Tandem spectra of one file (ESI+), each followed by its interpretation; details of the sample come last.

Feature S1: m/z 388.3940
{"data": [[91.054, 59, "C7H7+"], [119.086, 13, "C9H11+"], [123.010, 2], [235.054, 3], [296.332, 31, "C20H42N+ loss of C7H8"], [340.880, 3], [388.394, 100, "C27H50N+ (precursor)"]]}
Identity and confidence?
[M]+ of C27H50N: N-Benzyldimethylstearyl ammonium, CCCCCCCCCCCCCCCCCC[N+](C)(C)Cc1ccccc1, or an isomer much like it. Likely class: Benzene and substituted derivatives. RT = 559 s.
Possible structures for C27H50N [M]+ (probability): N-Benzyldimethylstearyl ammonium, CCCCCCCCCCCCCCCCCC[N+](C)(C)Cc1ccccc1, p=0.48 | other, p=0.52

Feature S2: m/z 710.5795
{"data": [[85.101, 40, "C6H13+"], [87.044, 8, "C4H7O2+"], [89.060, 100], [97.102, 8, "C7H13+"], [99.081, 8, "C6H11O+"], [99.117, 4, "C7H15+"], [117.091, 6, "C6H13O2+"], [131.107, 7, "C7H15O2+"], [133.086, 5], [157.123, 57, "C9H17O2+"], [171.138, 5, "C10H19O2+"], [177.113, 8], [257.248, 16, "C16H33O2+"], [710.580, 11, "C38H80NO10+ (precursor)"]]}
What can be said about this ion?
C38H80NO10+; most likely C38H76O10 as [M+NH4]+. No structure assigned. RT = 525 s

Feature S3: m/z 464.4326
{"data": [[83.086, 7, "C6H11+"], [85.101, 100, "C6H13+"], [97.101, 8, "C7H13+"], [99.117, 9, "C7H15+"], [111.117, 5, "C8H15+"], [113.133, 5, "C8H17+"], [117.091, 23, "C6H13O2+"], [127.148, 5, "C9H19+"], [197.227, 5, "C14H29+"], [255.269, 11, "C17H35O+"], [313.310, 11], [447.404, 11]]}
Which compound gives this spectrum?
C26H58NO5+; most likely C26H54O5 as [M+NH4]+. No structure assigned. Likely class: Organooxygen compounds. RT = 507 s.
Possible structures for C26H54O5 [M+NH4]+ (probability): CCCCCCCCCCCCCCOCC(C)OCC(C)OCC(C)OCC(C)O (in silico), p=0.19 | other, p=0.81

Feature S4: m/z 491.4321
{"data": [[83.086, 22, "C6H11+"], [85.101, 100, "C6H13+"], [87.081, 33, "C5H11O+"], [97.101, 29, "C7H13+"], [99.117, 8, "C7H15+"], [103.076, 42, "C5H11O2+"], [111.117, 16, "C8H15+"], [113.133, 5, "C8H17+"], [117.091, 8, "C6H13O2+"], [125.133, 6, "C9H17+"], [241.253, 5, "C16H33O+"], [299.295, 18, "C19H39O2+ loss of C9H20O4"], [357.337, 4, "C22H45O3+ loss of C6H14O3"], [447.349, 4]]}
Which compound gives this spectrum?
C28H59O6+; most likely C28H58O6 as [M+H]+. No structure assigned. RT = 501 s

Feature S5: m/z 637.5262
{"data": [[83.086, 21, "C6H11+"], [85.101, 100, "C6H13+"], [87.044, 14, "C4H7O2+"], [87.081, 16, "C5H11O+"], [89.060, 50], [97.101, 27, "C7H13+"], [99.117, 8, "C7H15+"], [103.076, 8, "C5H11O2+"], [111.117, 14, "C8H15+"], [113.133, 6, "C8H17+"], [117.091, 16, "C6H13O2+"], [125.133, 5, "C9H17+"], [133.086, 7], [175.134, 5, "C9H19O3+"], [241.253, 6, "C16H33O+"], [271.264, 5, "C17H35O2+"], [329.306, 10, "C20H41O3+"]]}
Which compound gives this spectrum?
The ion is C35H73O9+. This ion alone may not settle the call. RT = 502 s

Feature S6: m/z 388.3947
{"data": [[91.054, 48, "C7H7+"], [119.086, 10, "C9H11+"], [296.332, 30, "C20H42N+ loss of C7H8"], [388.395, 100, "C27H50N+ (precursor)"]]}
Annotation?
The ion is C27H50N+. Likely class: Benzene and substituted derivatives. RT = 584 s

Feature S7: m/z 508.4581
{"data": [[83.086, 27, "C6H11+"], [85.101, 100, "C6H13+"], [87.081, 41, "C5H11O+"], [97.101, 36, "C7H13+"], [99.117, 11, "C7H15+"], [103.076, 55, "C5H11O2+"], [111.117, 20, "C8H15+"], [113.133, 6, "C8H17+"], [117.091, 12, "C6H13O2+"], [125.133, 8, "C9H17+"], [141.164, 4, "C10H21+"], [145.123, 4, "C8H17O2+"], [175.133, 4, "C9H19O3+"], [197.226, 6, "C14H29+"], [241.253, 9, "C16H33O+"], [299.295, 63], [357.337, 21], [491.431, 13, "C28H59O6+ loss of NH3"]]}
Which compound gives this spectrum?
C28H62NO6+; most likely C28H58O6 as [M+NH4]+. No structure assigned. RT = 501 s

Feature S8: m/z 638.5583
{"data": [[83.086, 6, "C6H11+"], [85.101, 35, "C6H13+"], [87.044, 12, "C4H7O2+"], [89.060, 100], [97.101, 8, "C7H13+"], [103.076, 5, "C5H11O2+"], [111.117, 4, "C8H15+"], [117.091, 7, "C6H13O2+"], [131.107, 16, "C7H15O2+"], [313.311, 15, "C20H41O2+"], [371.353, 14]]}
Which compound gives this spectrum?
C35H76NO8+; most likely C35H72O8 as [M+NH4]+. No structure assigned. Likely class: Organooxygen compounds. RT = 531 s

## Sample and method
Study organism: Homo sapiens
MS platform: Q Exactive
Preparation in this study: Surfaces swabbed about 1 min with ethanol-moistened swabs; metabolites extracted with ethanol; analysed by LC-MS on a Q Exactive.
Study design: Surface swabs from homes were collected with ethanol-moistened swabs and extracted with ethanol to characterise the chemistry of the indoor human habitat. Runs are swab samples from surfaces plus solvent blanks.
Material: surface swab
Setting: house
Extract: ethanol
Title: Homechem LCMS data
Repository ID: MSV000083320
